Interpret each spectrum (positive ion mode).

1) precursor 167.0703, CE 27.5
strong (>30%): 151.0390 [C8H7O3+ (loss of CH4)] 152.0467 [C8H8O3+•] 167.0702 [precursor]
medium (5-30%): 79.0549 [C6H7+ (loss of C3H4O3)] 95.0497 [C6H7O+ (loss of C3H4O2)] 107.0495 [C7H7O+ (loss of C2H4O2)]
weak (<5%): 91.0548 [C7H7+ (loss of C2H4O3)] 93.0704 [C7H9+ (loss of C2H2O3)] 107.0858 109.0286 [C6H5O2+ (loss of C3H6O)] 121.0167 121.0650 [C8H9O+ (loss of CH2O2)] 121.1015 124.0520 135.0440 [C8H7O2+ (loss of CH4O)] 137.0233 [C7H5O3+ (loss of C2H6)]
Interpretation: Likely formula C9H10O3 ([M+H]+, ion C9H11O3+). Confidence 0.84.

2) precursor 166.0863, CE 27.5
strong (>30%): 120.0809 [C8H10N+ (loss of CH2O2)]
medium (5-30%): 103.0546 [C8H7+ (loss of CH5NO2)]
Interpretation: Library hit: Phenylalanine; C9H11NO2; [M+H]+; NC(Cc1ccccc1)C(=O)O.

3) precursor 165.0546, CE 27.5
strong (>30%): 119.0493 [C8H7O+ (loss of CH2O2)] 147.0439 [C9H7O2+ (loss of H2O)]
medium (5-30%): 91.0547 [C7H7+ (loss of C2H2O3)]
Interpretation: p-coumaric acid, C9H8O3, [M+H]+, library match (level 2). SMILES c1cc(C=CC(=O)O)ccc1O Ambiguous: 3-hydroxycinnamic acid (O=C(O)C=Cc1cccc(O)c1) fits too.

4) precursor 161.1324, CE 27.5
strong (>30%): 105.0702 [C8H9+ (loss of C4H8)] 119.0857 [C9H11+ (loss of C3H6)] 161.1324 [precursor]
medium (5-30%): 91.0547 [C7H7+ (loss of C5H10)] 133.1011 [C10H13+ (loss of C2H4)]
weak (<5%): 117.0699 [C9H9+ (loss of C3H8)]
Interpretation: The ion is C12H17+. Confidence 0.99.

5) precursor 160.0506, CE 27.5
strong (>30%): 160.0504 [precursor]
medium (5-30%): 132.0556 [C7H6N3+ (loss of CO)]
weak (<5%): 65.0393 [C5H5+ (loss of C3HN3O)] 90.0342 [C6H4N+ (loss of C2H2N2O)] 92.0500 [C6H6N+ (loss of C2N2O)] 105.0450 [C6H5N2+ (loss of C2HNO)] 105.0702 135.0553
Interpretation: The ion is C8H6N3O+. Confidence 1.00.

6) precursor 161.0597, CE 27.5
strong (>30%): 105.0702 [C8H9+ (loss of C2O2)] 161.0596 [precursor]
medium (5-30%): 79.0549 [C6H7+ (loss of C4H2O2)] 95.0497 [C6H7O+ (loss of C4H2O)] 103.0546 [C8H7+ (loss of C2H2O2)] 133.1012 143.0856
weak (<5%): 91.0547 [C7H7+ (loss of C3H2O2)] 105.0451 115.0547 [C9H7+ (loss of CH2O2)] 119.0856 128.0621 133.0647 [C9H9O+ (loss of CO)] 146.0725
Interpretation: The ion is C10H9O2+. Confidence 1.00.

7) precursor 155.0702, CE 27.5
strong (>30%): 95.0496 [C6H7O+ (loss of C2H4O2)] 125.0235 [C6H5O3+ (loss of C2H6)] 140.0467 [C7H8O3+•] 150.9688
medium (5-30%): 70.9586 72.9378 97.0288 [C5H5O2+ (loss of C3H6O)] 105.0450 111.9847 123.0442 [C7H7O2+ (loss of CH4O)] 132.9583 155.0701 [precursor]
weak (<5%): 67.0550 [C5H7+ (loss of C3H4O3)]
Interpretation: Likely formula C8H10O3 ([M+H]+, ion C8H11O3+). Confidence 0.94.
Structure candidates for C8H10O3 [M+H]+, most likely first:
  Syringol, COc1cccc(OC)c1O 0.49
  2,5-Dimethoxyphenol, COc1ccc(OC)c(O)c1 0.05
  something else 0.46

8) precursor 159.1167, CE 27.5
strong (>30%): 117.0701 [C9H9+ (loss of C3H6)] 131.0855 [C10H11+ (loss of C2H4)] 159.1168 [precursor]
medium (5-30%): 91.0547 [C7H7+ (loss of C5H8)] 105.0702 [C8H9+ (loss of C4H6)] 115.0545 [C9H7+ (loss of C3H8)] 116.0624 119.0858 [C9H11+ (loss of C3H4)] 129.0699 [C10H9+ (loss of C2H6)] 130.0780 [C10H10+•] 144.0934 [C11H12+•]
weak (<5%): 144.0568 157.1011
Interpretation: The ion is C12H15+. Confidence 1.00.

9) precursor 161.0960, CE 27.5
strong (>30%): 91.0548 [C7H7+ (loss of C4H6O)] 105.0702 [C8H9+ (loss of C3H4O)] 119.0857 [C9H11+ (loss of C2H2O)] 128.0621 [C10H8+•] 133.1012 [C10H13+ (loss of CO)] 143.0855 [C11H11+ (loss of H2O)] 161.0961 [precursor]
medium (5-30%): 55.0550 [C4H7+] 69.0342 [C4H5O+ (loss of C7H8)] 79.0549 [C6H7+ (loss of C5H6O)] 81.0705 [C6H9+ (loss of C5H4O)] 93.0704 [C7H9+ (loss of C4H4O)] 117.0701 [C9H9+ (loss of C2H4O)] 121.0649 [C8H9O+ (loss of C3H4)] 131.0856 [C10H11+ (loss of CH2O)] 133.0648 [C9H9O+ (loss of C2H4)] 146.0726 [C10H10O+•]
weak (<5%): 107.0494 [C7H7O+ (loss of C4H6)] 115.0543 [C9H7+ (loss of C2H6O)] 145.0650 [C10H9O+ (loss of CH4)]
Interpretation: The ion is C11H13O+. Confidence 1.00.

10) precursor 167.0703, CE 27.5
strong (>30%): 91.0547 [C7H7+ (loss of C2H4O3)] 137.0596 [C8H9O2+ (loss of CH2O)] 167.0702
medium (5-30%): 65.0393 [C5H5+] 79.0549 [C6H7+ (loss of C3H4O3)] 81.0705 [C6H9+ (loss of C3H2O3)] 109.0651 [C7H9O+ (loss of C2H2O2)] 119.0494 [C8H7O+ (loss of CH4O2)] 121.0650 [C8H9O+ (loss of CH2O2)] 139.0753 [C8H11O2+ (loss of CO)] 165.0658
weak (<5%): 93.0704 [C7H9+ (loss of C2H2O3)] 107.0494 [C7H7O+ (loss of C2H4O2)]
Interpretation: The ion is C9H11O3+. Confidence 1.00.
Structure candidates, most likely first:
  2,4-Dimethoxybenzaldehyde, COc1ccc(C=O)c(OC)c1 as [M+H]+ 0.34
  2-(hydroxymethyl)-3,5-dimethoxyphenol, COc1cc(O)c(CO)c(OC)c1 as [M+H-H2O]+ 0.09
  4-(hydroxymethyl)-3,5-dimethoxyphenol, COc1cc(O)cc(OC)c1CO as [M+H-H2O]+ 0.06
  something else 0.51

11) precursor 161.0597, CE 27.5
strong (>30%): 105.0702 [C8H9+ (loss of C2O2)] 133.0648 [C9H9O+ (loss of CO)]
medium (5-30%): 79.0549 [C6H7+ (loss of C4H2O2)] 90.0469 95.0497 [C6H7O+ (loss of C4H2O)] 103.0546 [C8H7+ (loss of C2H2O2)] 115.0545 [C9H7+ (loss of CH2O2)] 118.0415 [C8H6O+•] 119.0857 133.1012 143.0600 161.0598 [precursor]
weak (<5%): 55.0187 [C3H3O+] 91.0548 [C7H7+ (loss of C3H2O2)] 131.0491 [C9H7O+ (loss of CH2O)]
Interpretation: The ion is C10H9O2+. Confidence 1.00.
Structure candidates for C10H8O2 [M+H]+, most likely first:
  Viburtinal, Cc1cocc2c(C=O)ccc1-2 0.09
  3-methyl-1-benzofuran-7-carbaldehyde, Cc1coc2c(C=O)cccc12 0.04
  something else 0.87

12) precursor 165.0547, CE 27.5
strong (>30%): 119.0493 [C8H7O+ (loss of CH2O2)] 147.0440 [C9H7O2+ (loss of H2O)]
medium (5-30%): 91.0547 [C7H7+ (loss of C2H2O3)]
Interpretation: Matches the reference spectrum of p-coumaric acid. Formula C9H8O3, ion [M+H]+, structure O=C(O)C=Cc1ccc(O)cc1. The spectrum does not separate it from 3-hydroxycinnamic acid (O=C(O)C=Cc1cccc(O)c1).

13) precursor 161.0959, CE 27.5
strong (>30%): 91.0547 [C7H7+ (loss of C4H6O)] 105.0702 [C8H9+ (loss of C3H4O)] 119.0857 [C9H11+ (loss of C2H2O)] 128.0621 [C10H8+•] 133.1011 [C10H13+ (loss of CO)] 143.0854 [C11H11+ (loss of H2O)] 161.0960 [precursor]
medium (5-30%): 55.0551 [C4H7+] 67.0550 [C5H7+ (loss of C6H6O)] 79.0547 [C6H7+ (loss of C5H6O)] 81.0704 [C6H9+ (loss of C5H4O)] 93.0703 [C7H9+ (loss of C4H4O)] 107.0492 [C7H7O+ (loss of C4H6)] 117.0701 [C9H9+ (loss of C2H4O)] 131.0855 [C10H11+ (loss of CH2O)] 133.0648 [C9H9O+ (loss of C2H4)] 146.0724 [C10H10O+•]
weak (<5%): 69.0342 [C4H5O+ (loss of C7H8)] 115.0542 [C9H7+ (loss of C2H6O)] 121.0650 [C8H9O+ (loss of C3H4)] 145.0647 [C10H9O+ (loss of CH4)]
Interpretation: The ion is C11H13O+. Confidence 1.00.

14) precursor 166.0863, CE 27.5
strong (>30%): 120.0810 [C8H10N+ (loss of CH2O2)]
medium (5-30%): 103.0546 [C8H7+ (loss of CH5NO2)]
Interpretation: C9H11NO2, seen as [M+H]+. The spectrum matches Phenylalanine, NC(Cc1ccccc1)C(=O)O (MSI level 2).

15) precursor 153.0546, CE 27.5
strong (>30%): 123.0442 [C7H7O2+ (loss of CH2O)] 153.0545
medium (5-30%): 67.0550 [C5H7+ (loss of C3H2O3)] 77.0392 [C6H5+ (loss of C2H4O3)] 79.0549 [C6H7+ (loss of C2H2O3)] 95.0496 [C6H7O+ (loss of C2H2O2)] 105.0339 [C7H5O+ (loss of CH4O2)] 105.0448 107.0859 125.0599 [C7H9O2+ (loss of CO)] 151.0501
weak (<5%): 55.0187 [C3H3O+ (loss of C5H6O2)] 107.0494 [C7H7O+ (loss of CH2O2)]
Interpretation: Likely formula C8H8O3 ([M+H]+, ion C8H9O3+). Confidence 0.82.

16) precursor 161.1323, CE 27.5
strong (>30%): 105.0702 [C8H9+ (loss of C4H8)] 119.0857 [C9H11+ (loss of C3H6)] 133.1012 [C10H13+ (loss of C2H4)] 161.1325 [precursor]
medium (5-30%): 69.0706 [C5H9+ (loss of C7H8)] 81.0705 [C6H9+ (loss of C6H8)] 91.0547 [C7H7+ (loss of C5H10)] 131.0858 [C10H11+ (loss of C2H6)]
weak (<5%): 55.0550 [C4H7+] 79.0548 [C6H7+ (loss of C6H10)] 93.0705 [C7H9+ (loss of C5H8)] 117.0703 [C9H9+ (loss of C3H8)]
Interpretation: The ion is C12H17+. Confidence 0.99.

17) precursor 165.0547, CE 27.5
strong (>30%): 91.0548 [C7H7+ (loss of C2H2O3)] 119.0192 119.0494 [C8H7O+ (loss of CH2O2)] 123.0442 [C7H7O2+ (loss of C2H2O)] 147.0440 [C9H7O2+ (loss of H2O)]
medium (5-30%): 95.0496 [C6H7O+ (loss of C3H2O2)] 101.0087 137.0297 137.0597 [C8H9O2+ (loss of CO)] 142.0349 160.0456 165.0551 [precursor]
Interpretation: The ion is C9H9O3+. Confidence 1.00.

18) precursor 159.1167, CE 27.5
strong (>30%): 131.0856 [C10H11+ (loss of C2H4)] 159.1168 [precursor]
medium (5-30%): 91.0547 [C7H7+ (loss of C5H8)] 105.0702 [C8H9+ (loss of C4H6)] 115.0545 [C9H7+ (loss of C3H8)] 117.0701 [C9H9+ (loss of C3H6)] 119.0857 [C9H11+ (loss of C3H4)] 129.0699 [C10H9+ (loss of C2H6)] 130.0780 [C10H10+•] 144.0934 [C11H12+•]
weak (<5%): 67.0549 [C5H7+ (loss of C7H8)] 116.0626 157.1011
Interpretation: The ion is C12H15+. Confidence 1.00.
